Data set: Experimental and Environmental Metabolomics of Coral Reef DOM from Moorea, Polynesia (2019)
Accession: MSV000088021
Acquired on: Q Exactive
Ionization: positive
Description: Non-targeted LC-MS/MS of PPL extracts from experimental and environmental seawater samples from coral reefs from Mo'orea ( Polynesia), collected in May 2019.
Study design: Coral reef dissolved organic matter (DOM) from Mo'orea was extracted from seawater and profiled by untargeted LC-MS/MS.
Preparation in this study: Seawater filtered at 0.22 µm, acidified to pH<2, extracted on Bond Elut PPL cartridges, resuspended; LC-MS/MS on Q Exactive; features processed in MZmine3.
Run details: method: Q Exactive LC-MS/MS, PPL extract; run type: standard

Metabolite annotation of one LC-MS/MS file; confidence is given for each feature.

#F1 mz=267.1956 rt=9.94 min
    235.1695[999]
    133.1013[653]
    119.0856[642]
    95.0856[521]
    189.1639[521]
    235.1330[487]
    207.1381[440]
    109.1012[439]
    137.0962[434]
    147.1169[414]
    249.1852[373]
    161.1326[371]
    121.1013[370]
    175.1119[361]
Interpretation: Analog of 11-Hydroxydrim-7-en-6-one (CC1=CC(=O)C2C(C)(C)CCCC2(C)C1CO); mass difference +30.0106, +CH2O. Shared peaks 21, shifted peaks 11. Likely C16H26O3, observed as [M+H]+. The link is tentative.
Peak assignments: 95.0856 C7H11+ (C9H16O3 lost); 109.1012 C8H13+ (C8H14O3 lost); 119.0856 C9H11+ (C7H16O3 lost); 121.1013 C9H13+ (C7H14O3 lost); 133.1013 C10H13+ (C6H14O3 lost); 137.0962 C9H13O+ (C7H14O2 lost); 147.1169 C11H15+ (C5H12O3 lost); 161.1326 C12H17+ (C4H10O3 lost); 189.1639 C14H21+ (C2H6O3 lost); 207.1381 C13H19O2+ (C3H8O lost); 249.1852 C16H25O2+ (H2O lost)

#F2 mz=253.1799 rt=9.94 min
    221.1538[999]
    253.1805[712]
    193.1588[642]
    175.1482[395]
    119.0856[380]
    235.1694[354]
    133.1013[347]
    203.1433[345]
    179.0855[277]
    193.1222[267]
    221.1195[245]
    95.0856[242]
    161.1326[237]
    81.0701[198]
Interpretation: Level 3: related to the [M+H]+ ion of Methyl jasmonate, CCC=CCC1C(=O)CCC1CC(=O)OC, with +C2H4 (+28.0313 Da). (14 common, 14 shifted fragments) Likely C15H24O3, observed as [M+H]+. Treat the relationship as a lead only.
Peak assignments: 81.0701 C6H9+ (C9H16O3 lost); 95.0856 C7H11+ (C8H14O3 lost); 119.0856 C9H11+ (C6H14O3 lost); 133.1013 C10H13+ (C5H12O3 lost); 161.1326 C12H17+ (C3H8O3 lost); 175.1482 C13H19+ (C2H6O3 lost); 193.1222 C12H17O2+ (C3H8O lost); 193.1588 C13H21O+ (C2H4O2 lost); 203.1433 C14H19O+ (CH6O2 lost); 221.1538 C14H21O2+ (CH4O lost); 235.1694 C15H23O2+ (H2O lost); 253.1805 precursor

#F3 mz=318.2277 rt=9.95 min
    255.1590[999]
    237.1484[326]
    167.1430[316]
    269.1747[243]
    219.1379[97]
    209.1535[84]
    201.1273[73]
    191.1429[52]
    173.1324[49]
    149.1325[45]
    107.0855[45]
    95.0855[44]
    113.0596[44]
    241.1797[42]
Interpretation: Likely formula C16H28O5 ([M+NH4]+, ion C16H32NO5+).
Peak assignments: 95.0855 C7H11+; 107.0855 C8H11+; 113.0596 C6H9O2+; 149.1325 C11H17+ (C5H15NO5 lost); 167.1430 C11H19O+ (C5H13NO4 lost); 173.1324 C13H17+ (C3H15NO5 lost); 191.1429 C13H19O+ (C3H13NO4 lost); 201.1273 C14H17O+ (C2H15NO4 lost); 209.1535 C13H21O2+ (C3H11NO3 lost); 219.1379 C14H19O2+ (C2H13NO3 lost); 237.1484 C14H21O3+ (C2H11NO2 lost); 241.1797 C14H25O3+ (C2H7NO2 lost); 255.1590 C14H23O4+ (C2H9NO lost); 269.1747 C15H25O4+ (CH7NO lost)
Chance of each structure for C16H28O5 [M+NH4]+: dimethyl 3-oxotetradecanedioate, COC(=O)CCCCCCCCCCC(=O)CC(=O)OC, p=0.33; other, p=0.67

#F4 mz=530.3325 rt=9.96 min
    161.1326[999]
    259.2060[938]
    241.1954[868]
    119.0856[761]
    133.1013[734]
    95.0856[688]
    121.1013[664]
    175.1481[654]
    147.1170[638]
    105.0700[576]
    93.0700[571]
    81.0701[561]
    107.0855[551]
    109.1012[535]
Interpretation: Ion formula C27H48NO9+; adduct and structure open.
Peak assignments: 81.0701 C6H9+; 93.0700 C7H9+; 95.0856 C7H11+; 105.0700 C8H9+; 107.0855 C8H11+; 109.1012 C8H13+; 119.0856 C9H11+; 121.1013 C9H13+; 133.1013 C10H13+; 147.1170 C11H15+; 161.1326 C12H17+; 175.1481 C13H19+; 241.1954 C18H25+; 259.2060 C18H27O+

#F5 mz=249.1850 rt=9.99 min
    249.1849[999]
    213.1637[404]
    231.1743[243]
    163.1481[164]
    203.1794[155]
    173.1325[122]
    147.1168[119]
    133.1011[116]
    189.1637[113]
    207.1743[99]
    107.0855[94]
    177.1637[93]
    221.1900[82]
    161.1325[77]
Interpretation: Ion formula C16H25O2+; adduct and structure open.
Peak assignments: 107.0855 C8H11+ (C8H14O2 lost); 133.1011 C10H13+ (C6H12O2 lost); 147.1168 C11H15+ (C5H10O2 lost); 161.1325 C12H17+ (C4H8O2 lost); 163.1481 C12H19+ (C4H6O2 lost); 173.1325 C13H17+ (C3H8O2 lost); 177.1637 C13H21+ (C3H4O2 lost); 189.1637 C14H21+ (C2H4O2 lost); 203.1794 C15H23+ (CH2O2 lost); 207.1743 C14H23O+ (C2H2O lost); 213.1637 C16H21+ (2 H2O lost); 221.1900 C15H25O+ (CO lost); 231.1743 C16H23O+ (H2O lost); 249.1849 precursor

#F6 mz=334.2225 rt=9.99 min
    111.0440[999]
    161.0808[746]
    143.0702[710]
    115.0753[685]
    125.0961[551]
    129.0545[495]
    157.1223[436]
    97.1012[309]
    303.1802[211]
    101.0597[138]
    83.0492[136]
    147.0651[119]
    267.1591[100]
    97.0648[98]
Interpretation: Ion formula C16H32NO6+; adduct and structure open. Class: Fatty Acyls.
Peak assignments: 83.0492 C5H7O+; 97.0648 C6H9O+; 97.1012 C7H13+; 101.0597 C5H9O2+; 111.0440 C6H7O2+; 115.0753 C6H11O2+; 125.0961 C8H13O+; 129.0545 C6H9O3+; 143.0702 C7H11O3+ (C9H21NO3 lost); 147.0651 C6H11O4+ (C10H21NO2 lost); 157.1223 C9H17O2+ (C7H15NO4 lost); 161.0808 C7H13O4+ (C9H19NO2 lost); 267.1591 C15H23O4+ (CH9NO2 lost); 303.1802 C15H27O6+ (CH5N lost)

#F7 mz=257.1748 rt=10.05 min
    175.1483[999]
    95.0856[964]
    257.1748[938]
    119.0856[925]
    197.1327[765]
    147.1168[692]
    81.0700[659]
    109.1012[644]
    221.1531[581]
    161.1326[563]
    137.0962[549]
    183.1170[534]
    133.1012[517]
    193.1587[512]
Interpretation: Ion formula C14H25O4+; adduct and structure open.
Peak assignments: 81.0700 C6H9+ (C8H16O4 lost); 95.0856 C7H11+ (C7H14O4 lost); 109.1012 C8H13+ (C6H12O4 lost); 119.0856 C9H11+ (C5H14O4 lost); 133.1012 C10H13+ (C4H12O4 lost); 137.0962 C9H13O+ (C5H12O3 lost); 147.1168 C11H15+ (C3H10O4 lost); 161.1326 C12H17+ (C2H8O4 lost); 175.1483 C13H19+ (CH6O4 lost); 193.1587 C13H21O+ (CH2O2 + H2O lost); 221.1531 C14H21O2+ (2 H2O lost); 257.1748 precursor

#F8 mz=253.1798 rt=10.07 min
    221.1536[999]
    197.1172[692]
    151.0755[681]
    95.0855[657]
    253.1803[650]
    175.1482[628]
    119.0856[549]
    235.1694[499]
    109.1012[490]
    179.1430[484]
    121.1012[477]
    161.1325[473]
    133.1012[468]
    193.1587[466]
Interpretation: Ion formula C15H25O3+; adduct and structure open.
Peak assignments: 95.0855 C7H11+ (C8H14O3 lost); 109.1012 C8H13+ (C7H12O3 lost); 119.0856 C9H11+ (C6H14O3 lost); 121.1012 C9H13+ (C6H12O3 lost); 133.1012 C10H13+ (C5H12O3 lost); 151.0755 C9H11O2+ (C6H14O lost); 161.1325 C12H17+ (C3H8O3 lost); 175.1482 C13H19+ (C2H6O3 lost); 179.1430 C12H19O+ (C3H6O2 lost); 193.1587 C13H21O+ (C2H4O2 lost); 197.1172 C11H17O3+ (C4H8 lost); 221.1536 C14H21O2+ (CH4O lost); 235.1694 C15H23O2+ (H2O lost); 253.1803 precursor
